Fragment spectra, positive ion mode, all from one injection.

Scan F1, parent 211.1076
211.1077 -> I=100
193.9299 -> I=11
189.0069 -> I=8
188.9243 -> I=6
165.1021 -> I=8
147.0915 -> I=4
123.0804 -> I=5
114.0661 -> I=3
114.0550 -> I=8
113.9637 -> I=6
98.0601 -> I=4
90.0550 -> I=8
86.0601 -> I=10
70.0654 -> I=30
Composition C10H15N2O3+; not identified further. It comes off at 0.5 min.
Structure candidates for C10H14N2O3 [M+H]+, most likely first: Cyclic-Pro-hyp, O=C1C2CC(O)CN2C(=O)C2CCCN12: 0.39 | Pelopurin A, O=C1C2CCCN2C(=O)C2(O)CCCN12: 0.04 | NC1C=CCC2CCC(C(=O)O)N2C1=O: 0.03 | other: 0.54
Assigned peaks: 70.0654: C4H8N+ | 86.0601: C4H8NO+ | 90.0550: C3H8NO2+ | 98.0601: C5H8NO+ | 114.0550: C5H8NO2+ loss of C5H7NO | 123.0804: C8H11O+ loss of C2H4N2O2 | 147.0915: C9H11N2+ loss of CH2O2 + H2O | 165.1021: C9H13N2O+ loss of CH2O2 | 211.1077: precursor

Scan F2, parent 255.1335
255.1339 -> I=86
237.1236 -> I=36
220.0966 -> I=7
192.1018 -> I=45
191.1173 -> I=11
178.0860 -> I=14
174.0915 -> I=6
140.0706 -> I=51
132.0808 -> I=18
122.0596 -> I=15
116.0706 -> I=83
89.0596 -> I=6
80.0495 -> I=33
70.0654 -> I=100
Likely formula C12H18N2O4 ([M+H]+, ion C12H19N2O4+). It comes off at 1.0 min.
Assigned peaks: 70.0654: C4H8N+ | 80.0495: C5H6N+ | 89.0596: C4H9O2+ | 116.0706: C5H10NO2+ | 122.0596: C7H8NO+ | 132.0808: C9H10N+ | 140.0706: C7H10NO2+ | 174.0915: C11H12NO+ loss of CH7NO3 | 178.0860: C10H12NO2+ loss of C2H7NO2 | 191.1173: C11H15N2O+ loss of CH2O2 + H2O | 192.1018: C11H14NO2+ loss of CH5NO2 | 220.0966: C12H14NO3+ loss of H2O + NH3 | 237.1236: C12H17N2O3+ loss of H2O | 255.1339: precursor

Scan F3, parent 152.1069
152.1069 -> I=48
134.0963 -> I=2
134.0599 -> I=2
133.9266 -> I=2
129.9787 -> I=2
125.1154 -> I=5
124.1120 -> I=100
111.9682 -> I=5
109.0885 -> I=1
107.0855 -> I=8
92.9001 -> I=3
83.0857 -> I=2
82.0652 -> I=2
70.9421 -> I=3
Composition C9H14NO+; not identified further. It comes off at 0.5 min.
Assigned peaks: 107.0855: C8H11+ loss of CH3NO | 124.1120: C8H14N+ loss of CO | 152.1069: precursor

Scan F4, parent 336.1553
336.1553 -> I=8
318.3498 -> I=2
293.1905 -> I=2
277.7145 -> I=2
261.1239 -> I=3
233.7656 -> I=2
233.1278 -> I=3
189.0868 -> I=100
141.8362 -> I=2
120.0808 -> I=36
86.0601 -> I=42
Likely formula C16H21N3O5 ([M+H]+, ion C16H22N3O5+). Likely class: Carboxylic acids and derivatives. It comes off at 0.7 min.
Structure candidates for C16H21N3O5 [M+H]+, most likely first: NC(Cc1ccccc1)C(=O)N1CC(O)CC1C(=O)NCC(=O)O (in silico): 0.22 | other: 0.78
Assigned peaks: 86.0601: C4H8NO+ | 120.0808: C8H10N+ | 189.0868: C7H13N2O4+ | 336.1553: precursor

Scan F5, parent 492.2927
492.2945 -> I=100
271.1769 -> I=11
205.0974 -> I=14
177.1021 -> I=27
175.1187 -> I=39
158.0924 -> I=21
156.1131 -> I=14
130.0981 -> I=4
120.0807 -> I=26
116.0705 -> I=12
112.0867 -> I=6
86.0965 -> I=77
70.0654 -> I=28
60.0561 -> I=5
Likely formula C23H37N7O5 ([M+H]+, ion C23H38N7O5+). Likely class: Polypeptides. It comes off at 3.1 min.
Structure candidates for C23H37N7O5 [M+H]+, most likely first: CC(C)CC(NC(=O)C(Cc1ccccc1)NC(=O)CN)C(=O)NC(CCCN=C(N)N)C(=O)O: 0.22 | other: 0.78
Assigned peaks: 70.0654: C4H8N+ | 86.0965: C5H12N+ | 112.0867: C5H10N3+ | 116.0705: C5H10NO2+ | 120.0807: C8H10N+ | 130.0981: C5H12N3O+ | 156.1131: C7H14N3O+ | 158.0924: C6H12N3O2+ | 175.1187: C6H15N4O2+ | 177.1021: C10H13N2O+ | 205.0974: C11H13N2O2+ | 271.1769: C12H23N4O3+ | 492.2945: precursor

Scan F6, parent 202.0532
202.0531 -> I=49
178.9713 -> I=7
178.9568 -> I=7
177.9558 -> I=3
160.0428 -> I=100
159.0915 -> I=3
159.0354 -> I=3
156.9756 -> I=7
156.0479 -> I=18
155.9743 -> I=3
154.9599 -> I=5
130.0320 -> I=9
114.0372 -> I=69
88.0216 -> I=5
Composition C8H12NO3S+; not identified further. It comes off at 1.4 min.
Structure candidates for C8H11NO3S [M+H]+, most likely first: penicillanic acid, CC1(C)SC2CC(=O)N2C1C(=O)O: 0.21 | other: 0.79
Assigned peaks: 88.0216: C3H6NS+ | 114.0372: C5H8NS+ loss of C3H4O3 | 130.0320: C5H8NOS+ loss of C3H4O2 | 156.0479: C7H10NOS+ loss of CH2O2 | 160.0428: C6H10NO2S+ loss of C2H2O | 202.0531: precursor

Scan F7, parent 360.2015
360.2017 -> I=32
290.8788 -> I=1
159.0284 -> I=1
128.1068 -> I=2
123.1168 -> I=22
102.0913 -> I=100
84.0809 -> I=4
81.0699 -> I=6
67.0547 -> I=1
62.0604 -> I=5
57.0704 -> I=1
Composition C17H30NO7+; not identified further. It comes off at 1.1 min.
Assigned peaks: 62.0604: C2H8NO+ | 81.0699: C6H9+ | 84.0809: C5H10N+ | 102.0913: C5H12NO+ | 123.1168: C9H15+ | 360.2017: precursor

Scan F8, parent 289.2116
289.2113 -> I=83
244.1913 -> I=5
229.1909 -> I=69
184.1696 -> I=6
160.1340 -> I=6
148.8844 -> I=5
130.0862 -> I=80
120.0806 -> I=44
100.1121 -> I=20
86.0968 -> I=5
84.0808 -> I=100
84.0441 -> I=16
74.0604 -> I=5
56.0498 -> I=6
Likely formula C14H28N2O4 ([M+H]+, ion C14H29N2O4+). It comes off at 1.1 min.
Assigned peaks: 56.0498: C3H6N+ | 74.0604: C3H8NO+ | 84.0441: C4H6NO+ | 84.0808: C5H10N+ | 86.0968: C5H12N+ | 100.1121: C6H14N+ | 120.0806: C8H10N+ | 130.0862: C6H12NO2+ | 160.1340: C8H18NO2+ | 184.1696: C11H22NO+ | 229.1909: C12H25N2O2+ loss of C2H4O2 | 244.1913: C13H26NO3+ loss of CH3NO | 289.2113: precursor

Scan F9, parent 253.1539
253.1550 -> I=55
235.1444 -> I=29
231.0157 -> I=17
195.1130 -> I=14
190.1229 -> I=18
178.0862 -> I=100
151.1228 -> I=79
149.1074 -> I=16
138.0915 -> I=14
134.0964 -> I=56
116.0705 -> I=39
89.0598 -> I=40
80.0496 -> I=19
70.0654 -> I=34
Best ion formula, uncertain: C13H21N2O3+. It comes off at 1.9 min.
Assigned peaks: 70.0654: C4H8N+ | 80.0496: C5H6N+ | 116.0705: C5H10NO2+ | 134.0964: C9H12N+ | 138.0915: C8H12NO+ | 149.1074: C9H13N2+ | 151.1228: C9H15N2+ | 178.0862: C10H12NO2+ loss of C3H9NO | 190.1229: C12H16NO+ loss of CH5NO2 | 195.1130: C10H15N2O2+ loss of C3H6O | 235.1444: C13H19N2O2+ loss of H2O | 253.1550: precursor

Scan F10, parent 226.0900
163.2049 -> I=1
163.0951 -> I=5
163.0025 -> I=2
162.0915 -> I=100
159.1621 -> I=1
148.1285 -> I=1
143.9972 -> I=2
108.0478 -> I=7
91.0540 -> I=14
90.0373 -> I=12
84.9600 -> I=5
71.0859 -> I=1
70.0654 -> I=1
Likely formula C11H15NO2S ([M+H]+, ion C11H16NO2S+). It comes off at 2.2 min.
Structure candidates for C11H15NO2S [M+H]+, most likely first: CS(=O)CCNC(=O)Cc1ccccc1 (in silico): 0.20 | other: 0.80
Assigned peaks: 90.0373: C3H8NS+ | 91.0540: C7H7+ | 108.0478: C3H10NOS+ | 162.0915: C10H12NO+ loss of CH4OS

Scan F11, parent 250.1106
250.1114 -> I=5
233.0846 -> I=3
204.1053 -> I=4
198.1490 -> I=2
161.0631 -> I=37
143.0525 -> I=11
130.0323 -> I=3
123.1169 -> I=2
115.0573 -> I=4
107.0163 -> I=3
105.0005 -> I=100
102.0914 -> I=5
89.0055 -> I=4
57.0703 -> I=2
Composition C10H20NO4S+; not identified further. It comes off at 2.7 min.
Assigned peaks: 102.0914: C5H12NO+ | 105.0005: C3H5O2S+ | 143.0525: C7H11OS+ | 161.0631: C7H13O2S+ loss of C3H7NO2 | 204.1053: C9H18NO2S+ loss of CH2O2 | 250.1114: precursor

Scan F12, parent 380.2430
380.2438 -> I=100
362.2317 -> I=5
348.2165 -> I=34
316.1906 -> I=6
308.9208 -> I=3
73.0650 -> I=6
Likely formula C21H33NO5 ([M+H]+, ion C21H34NO5+). It comes off at 4.3 min.
Assigned peaks: 73.0650: C4H9O+ | 316.1906: C19H26NO3+ loss of C2H8O2 | 348.2165: C20H30NO4+ loss of CH4O | 362.2317: C21H32NO4+ loss of H2O | 380.2438: precursor

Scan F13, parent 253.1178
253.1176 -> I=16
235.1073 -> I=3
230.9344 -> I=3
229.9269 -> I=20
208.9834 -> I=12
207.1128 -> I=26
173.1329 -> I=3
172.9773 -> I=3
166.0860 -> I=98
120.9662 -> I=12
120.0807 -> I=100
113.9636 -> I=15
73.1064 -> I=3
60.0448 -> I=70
[M+H]+ of C12H16N2O4: Ser-phe, NC(CO)C(=O)NC(Cc1ccccc1)C(=O)O, or an isomer much like it. It comes off at 0.8 min.
Structure candidates for C12H16N2O4 [M+H]+, most likely first: Ser-phe, NC(CO)C(=O)NC(Cc1ccccc1)C(=O)O: 0.91 | other: 0.09
Assigned peaks: 60.0448: C2H6NO+ | 120.0807: C8H10N+ | 166.0860: C9H12NO2+ loss of C3H5NO2 | 207.1128: C11H15N2O2+ loss of CH2O2 | 253.1176: precursor

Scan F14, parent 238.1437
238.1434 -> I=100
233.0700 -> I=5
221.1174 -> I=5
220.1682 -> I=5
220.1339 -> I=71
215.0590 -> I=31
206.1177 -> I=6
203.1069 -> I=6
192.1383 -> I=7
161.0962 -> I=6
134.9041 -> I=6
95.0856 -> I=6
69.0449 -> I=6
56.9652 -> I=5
Composition C13H20NO3+; not identified further. It comes off at 2.7 min.
Assigned peaks: 95.0856: C7H11+ | 161.0962: C11H13O+ loss of C2H7NO2 | 192.1383: C12H18NO+ loss of CH2O2 | 203.1069: C13H15O2+ loss of H2O + NH3 | 206.1177: C12H16NO2+ loss of CH4O | 220.1339: C13H18NO2+ loss of H2O | 221.1174: C13H17O3+ loss of NH3 | 238.1434: precursor

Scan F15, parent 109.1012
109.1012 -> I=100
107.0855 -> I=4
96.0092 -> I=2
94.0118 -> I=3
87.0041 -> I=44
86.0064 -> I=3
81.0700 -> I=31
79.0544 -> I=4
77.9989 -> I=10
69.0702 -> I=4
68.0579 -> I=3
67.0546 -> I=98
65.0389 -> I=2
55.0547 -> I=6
Composition C8H13+; not identified further. It comes off at 2.7 min.
Assigned peaks: 55.0547: C4H7+ loss of C4H6 | 67.0546: C5H7+ loss of C3H6 | 79.0544: C6H7+ loss of C2H6 | 81.0700: C6H9+ loss of C2H4 | 109.1012: precursor

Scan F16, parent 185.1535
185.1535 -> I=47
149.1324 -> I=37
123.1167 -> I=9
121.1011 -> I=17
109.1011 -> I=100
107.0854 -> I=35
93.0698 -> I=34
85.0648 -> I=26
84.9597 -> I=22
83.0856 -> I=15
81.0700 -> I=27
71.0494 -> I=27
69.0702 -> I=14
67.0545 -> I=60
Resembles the [M+H-H2O]+ spectrum of 3-hydroxy-4-decenoic acid (CCCCCC=CC(O)CC(=O)O, m/z 169.1223); the precursor differs by +CH4. That gives C11H21O2+. Treat the relationship as a lead only. It comes off at 4.3 min.
Assigned peaks: 67.0545: C5H7+ | 69.0702: C5H9+ | 71.0494: C4H7O+ | 81.0700: C6H9+ | 83.0856: C6H11+ | 85.0648: C5H9O+ | 93.0698: C7H9+ loss of C4H12O2 | 107.0854: C8H11+ loss of C3H10O2 | 109.1011: C8H13+ loss of C3H8O2 | 121.1011: C9H13+ loss of C2H8O2 | 123.1167: C9H15+ loss of C2H6O2 | 149.1324: C11H17+ loss of 2 H2O | 185.1535: precursor

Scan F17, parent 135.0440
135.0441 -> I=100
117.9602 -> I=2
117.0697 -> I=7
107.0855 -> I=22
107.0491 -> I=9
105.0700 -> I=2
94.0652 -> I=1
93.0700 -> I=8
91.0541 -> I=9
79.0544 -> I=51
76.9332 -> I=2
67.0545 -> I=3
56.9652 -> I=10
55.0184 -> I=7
Composition C8H7O2+; not identified further. It comes off at 2.6 min.
Structure candidates, most likely first: Phthalide, O=C1OCc2ccccc21 as [M+H]+: 0.21 | Vanillin, COc1cc(C=O)ccc1O as [M+H-H2O]+: 0.06 | 6-Methylsalicylic acid, Cc1cccc(O)c1C(=O)O as [M+H-H2O]+: 0.04 | 3H-cyclopenta[c]pyran-1-one, O=C1OCC=C2C=CC=C12 as [M+H]+: 0.04 | Mandelic acid, O=C(O)C(O)c1ccccc1 as [M+H-H2O]+: 0.03 | other: 0.62
Assigned peaks: 55.0184: C3H3O+ loss of C5H4O | 79.0544: C6H7+ loss of C2O2 | 91.0541: C7H7+ loss of CO2 | 107.0491: C7H7O+ loss of CO | 135.0441: precursor

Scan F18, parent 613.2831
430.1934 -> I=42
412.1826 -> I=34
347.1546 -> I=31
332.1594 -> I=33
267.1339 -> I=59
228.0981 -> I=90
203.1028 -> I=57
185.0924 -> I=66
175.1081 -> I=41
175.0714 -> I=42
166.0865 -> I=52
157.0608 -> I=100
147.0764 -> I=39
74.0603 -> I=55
Likely formula C26H40N6O11 ([M+H]+, ion C26H41N6O11+). It comes off at 2.2 min.
Structure candidates for C26H40N6O11 [M+H]+, most likely first: CC(NC(=O)C(CO)NC(=O)C(N)CO)C(=O)NC(C(=O)NC(C(=O)NC(Cc1ccccc1)C(=O)O)C(C)O)C(C)O (in silico): 0.20 | other: 0.80
Assigned peaks: 74.0603: C3H8NO+ | 147.0764: C5H11N2O3+ | 157.0608: C6H9N2O3+ | 166.0865: C9H12NO2+ | 175.0714: C6H11N2O4+ | 175.1081: C7H15N2O3+ | 185.0924: C8H13N2O3+ | 203.1028: C8H15N2O4+ | 228.0981: C9H14N3O4+ | 267.1339: C13H19N2O4+ | 332.1594: C17H22N3O4+ | 347.1546: C12H27O11+ | 430.1934: C17H28N5O8+

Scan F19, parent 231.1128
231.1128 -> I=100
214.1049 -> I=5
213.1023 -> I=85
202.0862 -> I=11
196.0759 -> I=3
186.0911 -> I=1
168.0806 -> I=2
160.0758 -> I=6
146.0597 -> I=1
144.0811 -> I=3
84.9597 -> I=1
Likely formula C13H14N2O2 ([M+H]+, ion C13H15N2O2+). It comes off at 1.8 min.
Assigned peaks: 160.0758: C10H10NO+ loss of C3H5NO | 202.0862: C12H12NO2+ loss of CH3N | 213.1023: C13H13N2O+ loss of H2O | 231.1128: precursor

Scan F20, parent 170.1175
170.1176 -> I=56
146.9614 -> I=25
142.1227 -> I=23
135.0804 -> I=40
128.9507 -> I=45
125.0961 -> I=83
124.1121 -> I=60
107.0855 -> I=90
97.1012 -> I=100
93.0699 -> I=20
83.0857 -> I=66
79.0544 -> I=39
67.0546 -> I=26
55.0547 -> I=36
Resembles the [M+H-H2O]+ spectrum of Azelaic acid (O=C(O)CCCCCCCC(=O)O, m/z 171.1016); the precursor differs by +HN -O. Ion formula C9H16NO2+. The scaffold is a hypothesis. It comes off at 2.6 min.
Assigned peaks: 55.0547: C4H7+ | 67.0546: C5H7+ | 79.0544: C6H7+ loss of C3H9NO2 | 83.0857: C6H11+ loss of C3H5NO2 | 93.0699: C7H9+ loss of C2H7NO2 | 97.1012: C7H13+ loss of C2H3NO2 | 107.0855: C8H11+ loss of CH5NO2 | 124.1121: C8H14N+ loss of CH2O2 | 125.0961: C8H13O+ loss of CH3NO | 135.0804: C9H11O+ loss of H2O + NH3 | 170.1176: precursor

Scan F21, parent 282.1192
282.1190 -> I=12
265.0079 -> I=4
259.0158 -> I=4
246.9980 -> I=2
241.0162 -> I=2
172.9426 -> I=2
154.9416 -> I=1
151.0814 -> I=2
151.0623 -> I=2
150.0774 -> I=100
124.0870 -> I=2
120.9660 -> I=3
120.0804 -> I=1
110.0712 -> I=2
Composition C11H16N5O4+; not identified further. It comes off at 0.5 min.
Assigned peaks: 150.0774: C6H8N5+ | 282.1190: precursor

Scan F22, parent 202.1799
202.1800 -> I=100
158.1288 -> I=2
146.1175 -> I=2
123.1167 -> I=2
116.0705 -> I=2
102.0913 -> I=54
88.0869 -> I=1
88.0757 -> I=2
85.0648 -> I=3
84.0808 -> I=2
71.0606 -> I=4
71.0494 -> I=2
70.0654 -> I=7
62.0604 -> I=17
4-Hydroxy-1-(2-hydroxyethyl)-2,2,6,6-tetramethylpiperidine, C11H23NO2, [M+H]+, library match (level 2). SMILES CC1(C)CC(O)CC(C)(C)N1CCO. It comes off at 0.3 min.
Assigned peaks: 62.0604: C2H8NO+ | 84.0808: C5H10N+ tetrahydropyridinium (piperidine type) | 85.0648: C5H9O+ | 88.0757: C4H10NO+ | 102.0913: C5H12NO+ | 123.1167: C9H15+ loss of C2H9NO2 | 146.1175: C7H16NO2+ loss of C4H8 | 202.1800: precursor

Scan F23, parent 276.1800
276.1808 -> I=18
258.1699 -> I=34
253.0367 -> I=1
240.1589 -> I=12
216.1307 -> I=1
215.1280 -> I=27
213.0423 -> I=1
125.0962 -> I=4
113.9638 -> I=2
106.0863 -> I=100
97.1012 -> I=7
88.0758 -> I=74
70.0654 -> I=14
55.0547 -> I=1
Likely formula C13H25NO5 ([M+H]+, ion C13H26NO5+). It comes off at 2.7 min.
Structure candidates for C13H25NO5 [M+H]+, most likely first: O=C(O)CCCCCCCC(=O)OCCNCCO (in silico): 0.19 | O=C(O)CCCCCCCC(=O)N(CCO)CCO (in silico): 0.05 | other: 0.76
Assigned peaks: 70.0654: C4H8N+ | 88.0758: C4H10NO+ | 97.1012: C7H13+ | 106.0863: C4H12NO2+ | 125.0962: C8H13O+ | 215.1280: C11H19O4+ loss of C2H7NO | 240.1589: C13H22NO3+ loss of 2 H2O | 258.1699: C13H24NO4+ loss of H2O | 276.1808: precursor

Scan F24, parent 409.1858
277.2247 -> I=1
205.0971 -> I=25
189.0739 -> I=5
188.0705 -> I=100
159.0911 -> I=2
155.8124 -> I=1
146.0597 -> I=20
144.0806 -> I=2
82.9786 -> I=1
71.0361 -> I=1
Composition C22H25N4O4+; not identified further. Likely class: Indoles and derivatives. It comes off at 0.9 min.
Structure candidates for C11H12N2O2 [2M+H]+, most likely first: Tryptophan, NC(Cc1c[nH]c2ccccc12)C(=O)O: 0.30 | other: 0.70
Assigned peaks: 146.0597: C9H8NO+ | 188.0705: C11H10NO2+ | 205.0971: C11H13N2O2+

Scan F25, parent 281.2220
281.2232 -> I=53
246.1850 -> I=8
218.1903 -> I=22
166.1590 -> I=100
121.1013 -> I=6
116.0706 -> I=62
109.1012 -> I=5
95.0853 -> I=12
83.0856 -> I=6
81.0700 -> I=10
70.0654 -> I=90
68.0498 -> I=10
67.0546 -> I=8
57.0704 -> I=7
Best ion formula, uncertain: C16H29N2O2+. It comes off at 4.6 min.
Assigned peaks: 57.0704: C4H9+ | 67.0546: C5H7+ | 68.0498: C4H6N+ | 70.0654: C4H8N+ | 81.0700: C6H9+ | 83.0856: C6H11+ | 95.0853: C7H11+ | 109.1012: C8H13+ | 116.0706: C5H10NO2+ | 121.1013: C9H13+ | 166.1590: C11H20N+ | 218.1903: C15H24N+ loss of CH5NO2 | 246.1850: C16H24NO+ loss of H2O + NH3 | 281.2232: precursor

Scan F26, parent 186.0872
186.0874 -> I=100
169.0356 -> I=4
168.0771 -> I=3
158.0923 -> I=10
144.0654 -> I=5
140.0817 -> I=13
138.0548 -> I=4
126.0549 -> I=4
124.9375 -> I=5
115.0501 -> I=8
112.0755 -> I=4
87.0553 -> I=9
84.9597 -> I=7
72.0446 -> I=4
Composition C7H12N3O3+; not identified further. It comes off at 0.3 min.
Assigned peaks: 72.0446: C3H6NO+ | 87.0553: C3H7N2O+ loss of C4H5NO2 | 112.0755: C6H10NO+ loss of CH2N2O2 | 115.0501: C4H7N2O2+ loss of C3H5NO | 126.0549: C6H8NO2+ loss of CH4N2O | 140.0817: C6H10N3O+ loss of CH2O2 | 144.0654: C6H10NO3+ loss of CH2N2 | 158.0923: C6H12N3O2+ loss of CO | 168.0771: C7H10N3O2+ loss of H2O | 186.0874: precursor

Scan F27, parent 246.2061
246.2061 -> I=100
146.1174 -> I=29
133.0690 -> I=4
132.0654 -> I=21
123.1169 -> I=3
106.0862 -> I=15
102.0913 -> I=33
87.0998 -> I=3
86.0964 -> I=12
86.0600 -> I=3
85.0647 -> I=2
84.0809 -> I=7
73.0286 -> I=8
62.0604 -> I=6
Composition C13H28NO3+; not identified further. It comes off at 0.4 min.
Structure candidates for C13H27NO3 [M+H]+, most likely first: CC1(C)CC(O)CC(C)(C)N1CCOCCO (in silico): 0.16 | CC(C)(O)CON1C(C)(C)CC(O)CC1(C)C: 0.06 | other: 0.78
Assigned peaks: 62.0604: C2H8NO+ | 73.0286: C3H5O2+ | 84.0809: C5H10N+ | 85.0647: C5H9O+ | 86.0600: C4H8NO+ | 86.0964: C5H12N+ | 102.0913: C5H12NO+ | 106.0862: C4H12NO2+ | 123.1169: C9H15+ | 132.0654: C5H10NO3+ | 146.1174: C7H16NO2+ | 246.2061: precursor

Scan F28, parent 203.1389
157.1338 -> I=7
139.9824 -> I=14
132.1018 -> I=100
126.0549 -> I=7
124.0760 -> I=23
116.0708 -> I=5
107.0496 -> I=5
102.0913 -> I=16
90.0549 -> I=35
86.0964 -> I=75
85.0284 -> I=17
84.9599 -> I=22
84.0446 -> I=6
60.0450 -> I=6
Likely formula C9H18N2O3 ([M+H]+, ion C9H19N2O3+). Likely class: Carboxylic acids and derivatives. It comes off at 0.6 min.
Structure candidates for C9H18N2O3 [M+H]+, most likely first: Ala-Ile, CCC(C)C(NC(=O)C(C)N)C(=O)O: 0.10 | Ala-Leu, CC(C)CC(NC(=O)C(C)N)C(=O)O: 0.06 | other: 0.84
Assigned peaks: 60.0450: C2H6NO+ | 84.0446: C4H6NO+ | 85.0284: C4H5O2+ | 86.0964: C5H12N+ | 90.0549: C3H8NO2+ | 102.0913: C5H12NO+ | 107.0496: C7H7O+ loss of C2H12N2O2 | 116.0708: C5H10NO2+ loss of C4H9NO | 124.0760: C7H10NO+ loss of C2H9NO2 | 126.0549: C6H8NO2+ loss of C3H11NO | 132.1018: C6H14NO2+ loss of C3H5NO | 157.1338: C8H17N2O+ loss of CH2O2

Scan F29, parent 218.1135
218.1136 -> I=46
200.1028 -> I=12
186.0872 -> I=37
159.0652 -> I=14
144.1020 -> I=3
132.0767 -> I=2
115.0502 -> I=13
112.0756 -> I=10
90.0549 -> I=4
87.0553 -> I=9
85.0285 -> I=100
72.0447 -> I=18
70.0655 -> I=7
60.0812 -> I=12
Composition C8H16N3O4+; not identified further. It comes off at 0.4 min.
Assigned peaks: 60.0812: C3H10N+ | 70.0655: C4H8N+ | 72.0447: C3H6NO+ | 85.0285: C4H5O2+ | 87.0553: C3H7N2O+ | 112.0756: C6H10NO+ | 115.0502: C4H7N2O2+ | 159.0652: C7H11O4+ loss of CH5N3 | 186.0872: C7H12N3O3+ loss of CH4O | 200.1028: C8H14N3O3+ loss of H2O | 218.1136: precursor

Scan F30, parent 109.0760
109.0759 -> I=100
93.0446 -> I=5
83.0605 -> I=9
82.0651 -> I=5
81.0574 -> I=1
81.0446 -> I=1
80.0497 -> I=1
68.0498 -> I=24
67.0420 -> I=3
Composition C6H9N2+; not identified further. It comes off at 0.2 min.
Assigned peaks: 68.0498: C4H6N+ loss of C2H3N | 82.0651: C5H8N+ loss of HCN | 83.0605: C4H7N2+ loss of C2H2 | 93.0446: C5H5N2+ loss of CH4 | 109.0759: precursor

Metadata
Source: Mus musculus
Acquired on: Q Exactive
Run details: extract: methanol-water (4:1); material: serum; treatment: control (no sleep deprivation); health: healthy; method: C18 reverse phase, positive mode, Q Exactive; strain: C57BL/6N
Study: ONR Primary - plasma
Accession: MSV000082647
